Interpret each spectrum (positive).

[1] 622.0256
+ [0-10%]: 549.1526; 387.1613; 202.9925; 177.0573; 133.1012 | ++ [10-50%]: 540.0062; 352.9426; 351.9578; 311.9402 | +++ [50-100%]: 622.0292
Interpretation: Unknown. Elutes at 225 s.

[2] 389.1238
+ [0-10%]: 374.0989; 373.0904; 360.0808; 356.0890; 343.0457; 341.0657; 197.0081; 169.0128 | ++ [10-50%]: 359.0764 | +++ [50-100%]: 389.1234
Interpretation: Assigned ions: 373.0904 C19H17O8+, 359.0764 C18H15O8+, 341.0657 C18H13O7+, 197.0081 C8H5O6+. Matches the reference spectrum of 5-Demethylnobiletin. Formula C20H20O8, ion [M+H]+, structure COc1ccc(-c2cc(=O)c3c(O)c(OC)c(OC)c(OC)c3o2)cc1OC. Class: Phenylpropanoids and polyketides > Flavonoids. Elutes at 362 s.

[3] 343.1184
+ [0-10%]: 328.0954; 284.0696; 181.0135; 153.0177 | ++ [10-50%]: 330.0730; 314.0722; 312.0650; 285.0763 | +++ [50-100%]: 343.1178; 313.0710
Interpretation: [M+H]+ of C19H18O6: 6-Demethoxytangeretin, COc1ccc(-c2cc(=O)c3c(OC)cc(OC)c(OC)c3o2)cc1, or an isomer much like it. Class: Flavonoids. Elutes at 291 s.
Structure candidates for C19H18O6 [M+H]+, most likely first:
- 6-Demethoxytangeretin, COc1ccc(-c2cc(=O)c3c(OC)cc(OC)c(OC)c3o2)cc1, p=0.25
- Scutellarein tetramethyl ether, COc1ccc(-c2cc(=O)c3c(OC)c(OC)c(OC)cc3o2)cc1, p=0.08
- not listed, p=0.67

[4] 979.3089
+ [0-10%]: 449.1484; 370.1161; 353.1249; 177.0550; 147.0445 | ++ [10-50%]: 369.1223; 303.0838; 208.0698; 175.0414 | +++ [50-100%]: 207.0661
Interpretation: Ion formula C45H55O24+; adduct and structure open. Elutes at 179 s.

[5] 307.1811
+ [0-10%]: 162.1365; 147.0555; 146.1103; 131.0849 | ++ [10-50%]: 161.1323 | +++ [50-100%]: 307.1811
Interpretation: Ion formula C20H23N2O+; adduct and structure open. Class: Diazanaphthalenes. Elutes at 496 s.

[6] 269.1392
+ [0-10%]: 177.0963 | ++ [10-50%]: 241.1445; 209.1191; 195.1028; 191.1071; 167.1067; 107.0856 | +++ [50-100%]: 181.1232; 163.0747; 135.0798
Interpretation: Fragment formulas: 241.1445 C13H21O4+, 191.1071 C12H15O2+, 181.1232 C11H17O2+, 163.0747 C10H11O2+, 135.0798 C9H11O+, 107.0856 C8H11+. Ion formula C14H21O5+; adduct and structure open. Elutes at 341 s.

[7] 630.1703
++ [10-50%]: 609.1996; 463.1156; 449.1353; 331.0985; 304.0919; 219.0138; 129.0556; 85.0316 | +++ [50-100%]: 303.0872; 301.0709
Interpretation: Unassigned. Elutes at 167 s.

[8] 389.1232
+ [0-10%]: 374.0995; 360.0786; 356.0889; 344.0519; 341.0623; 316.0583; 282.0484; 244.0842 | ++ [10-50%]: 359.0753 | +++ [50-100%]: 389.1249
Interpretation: C20H21O8+; most likely C20H20O8 as [M+H]+. No structure assigned. Class: Flavonoids. Elutes at 261 s.

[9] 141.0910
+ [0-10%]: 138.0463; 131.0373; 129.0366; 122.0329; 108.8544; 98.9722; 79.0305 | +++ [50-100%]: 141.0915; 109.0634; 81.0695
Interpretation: Fragment formulas: 109.0634 C7H9O+, 81.0695 C6H9+. Ion formula C8H13O2+; adduct and structure open. Elutes at 274 s.

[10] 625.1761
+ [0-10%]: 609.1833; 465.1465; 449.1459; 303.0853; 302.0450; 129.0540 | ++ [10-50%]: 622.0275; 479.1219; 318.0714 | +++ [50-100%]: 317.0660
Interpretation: C28H32O16, [M+H]+: isorhamnetin-3-O-rutinoside or an isomer (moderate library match). COc1cc(-c2oc3cc(O)cc(O)c3c(=O)c2OC2OC(COC3OC(C)C(O)C(O)C3O)C(O)C(O)C2O)ccc1O Alternative with the same formula: Isorhamnetin 3-O-neohesperidoside (COc1cc(-c2oc3cc(O)cc(O)c3c(=O)c2OC2OC(CO)C(O)C(O)C2OC2OC(C)C(O)C(O)C2O)ccc1O). (Phenylpropanoids and polyketides > Flavonoids). Elutes at 160 s.

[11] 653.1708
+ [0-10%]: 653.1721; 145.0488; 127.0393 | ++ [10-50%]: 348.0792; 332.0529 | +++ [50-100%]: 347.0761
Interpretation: Ion formula C29H33O17+; adduct and structure open. Elutes at 175 s.

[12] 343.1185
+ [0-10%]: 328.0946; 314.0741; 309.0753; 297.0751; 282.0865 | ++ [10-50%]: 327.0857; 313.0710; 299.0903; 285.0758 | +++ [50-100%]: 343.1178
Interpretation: Putatively Scutellarein tetramethyl ether (C19H18O6, [M+H]+): c1cc(-c2cc(=O)c3c(OC)c(OC)c(OC)cc3o2)ccc1OC. Belongs to Flavonoids. Elutes at 315 s.

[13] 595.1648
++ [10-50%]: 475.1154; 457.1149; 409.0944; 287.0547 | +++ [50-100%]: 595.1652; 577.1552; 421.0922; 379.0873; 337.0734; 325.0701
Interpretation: Ion formula C27H31O15+; adduct and structure open. Elutes at 104 s.

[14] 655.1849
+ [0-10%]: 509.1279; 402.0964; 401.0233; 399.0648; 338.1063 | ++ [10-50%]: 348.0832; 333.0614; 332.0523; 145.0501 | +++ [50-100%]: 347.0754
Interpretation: Ion formula C29H35O17+; adduct and structure open. Elutes at 163 s.

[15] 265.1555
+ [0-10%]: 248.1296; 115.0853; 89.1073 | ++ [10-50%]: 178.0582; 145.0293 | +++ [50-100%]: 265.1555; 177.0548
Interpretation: Putatively Feruloylputrescine (C14H20N2O3, [M+H]+): C(N)CCCNC(=O)C=Cc1ccc(O)c(OC)c1. Belongs to Cinnamic acids and derivatives. Elutes at 87 s.

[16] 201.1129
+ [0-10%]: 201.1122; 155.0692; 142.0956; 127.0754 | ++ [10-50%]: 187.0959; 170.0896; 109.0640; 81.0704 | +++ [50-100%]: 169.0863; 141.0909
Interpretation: C10H17O4+; most likely C10H16O4 as [M+H]+. No structure assigned. Elutes at 274 s.
Structure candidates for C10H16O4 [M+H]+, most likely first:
- dimethyl cyclohexanedicarboxylate, COC(=O)C1CCC(C(=O)OC)CC1, p=0.21
- dimethyl cyclohexane-1,1-dicarboxylate, COC(=O)C1(C(=O)OC)CCCCC1, p=0.08
- dimethyl (1R,2R)-cyclohexane-1,2-dicarboxylate, COC(=O)C1CCCCC1C(=O)OC, p=0.04
- dimethyl 3-methylcyclopentane-1,1-dicarboxylate, COC(=O)C1(C(=O)OC)CCC(C)C1, p=0.04
- not listed, p=0.63

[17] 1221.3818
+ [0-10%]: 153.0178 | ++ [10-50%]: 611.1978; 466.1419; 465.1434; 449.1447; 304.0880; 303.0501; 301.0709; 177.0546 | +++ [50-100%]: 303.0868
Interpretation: Peaks explained: 449.1447 C22H25O10+, 303.0868 C16H15O6+, 301.0709 C16H13O6+. Ion formula C56H69O30+; adduct and structure open. Class: Flavonoids. Elutes at 153 s.
Structure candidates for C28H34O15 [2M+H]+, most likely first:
- Hesperidin, COc1ccc(C2CC(=O)c3c(O)cc(OC4OC(COC5OC(C)C(O)C(O)C5O)C(O)C(O)C4O)cc3O2)cc1O, p=0.30
- Neohesperidin, COc1ccc(C2CC(=O)c3c(O)cc(OC4OC(CO)C(O)C(O)C4OC4OC(C)C(O)C(O)C4O)cc3O2)cc1O, p=0.15
- Clematin, COc1cc(C2CC(=O)c3c(O)cc(OC4OC(COC5OC(C)C(O)C(O)C5O)C(O)C(O)C4O)cc3O2)ccc1O, p=0.04
- not listed, p=0.51

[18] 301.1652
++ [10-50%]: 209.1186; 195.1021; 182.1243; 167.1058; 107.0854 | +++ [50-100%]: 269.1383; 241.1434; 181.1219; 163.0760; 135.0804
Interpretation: Peaks explained: 241.1434 C13H21O4+, 163.0760 C10H11O2+. C15H25O6+; most likely C15H24O6 as [M+H]+. No structure assigned. Elutes at 341 s.

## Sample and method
Organism: Citrus sinensis
Instrument: maXis 4G
Preparation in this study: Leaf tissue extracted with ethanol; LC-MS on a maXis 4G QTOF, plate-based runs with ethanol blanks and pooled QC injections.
Material: leaf
Extract: ethanol
Strain: Valencia orange
Study: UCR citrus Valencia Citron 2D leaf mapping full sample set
